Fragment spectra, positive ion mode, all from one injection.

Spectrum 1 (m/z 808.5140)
808.524 [100]
623.501 [82]
726.505 [11] <C40H73NO8P+ loss of C4H2O2>
667.430 [2]
184.073 [2]
385.262 [1]
667.521 [1]
625.470 [1]
621.518 [1]
750.575 [1]
543.425 [1]
Which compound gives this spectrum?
Lipid: PS 38:6 (C44H74NO10P, [M+H]+). Only the total of carbons and double bonds is known. RT 5.3 min.

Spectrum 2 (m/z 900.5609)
623.502 [100]
726.517 [14]
883.541 [13]
601.502 [11] <C35H69O7+>
883.519 [9]
840.392 [7]
842.578 [5]
699.506 [4]
727.524 [4]
184.079 [3]
883.478 [3]
842.609 [3]
629.529 [2]
603.535 [2]
What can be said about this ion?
Lipid: PI 38:6 (C47H79O13P, [M+NH4]+). RT 5.3 min.

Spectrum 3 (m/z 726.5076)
726.505 [100] <C38H74NNaO8P+ precursor>
667.428 [15] <C35H65NaO8P+ loss of C3H9N>
543.437 [10]
521.456 [3]
146.980 [2]
184.071 [1]
Which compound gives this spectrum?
Lipid PC 30:1 (C38H74NO8P, [M+Na]+); chains and positions are not fixed. (p = 0.98). RT 5.4 min.

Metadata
Species: Homo sapiens
Run details: material: cultured hepatoma cells; treatment: oleic acid 200 uM; strain: HuH-7 Lok; time: 24 h; medium: delipidated serum DMEM; method: positive mode QTOF lipidomics; genotype: non-targeting shRNA control
Study: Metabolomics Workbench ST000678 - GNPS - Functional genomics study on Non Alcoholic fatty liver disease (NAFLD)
Tags: Metabolomics Workbench, ST000678, MS analysis
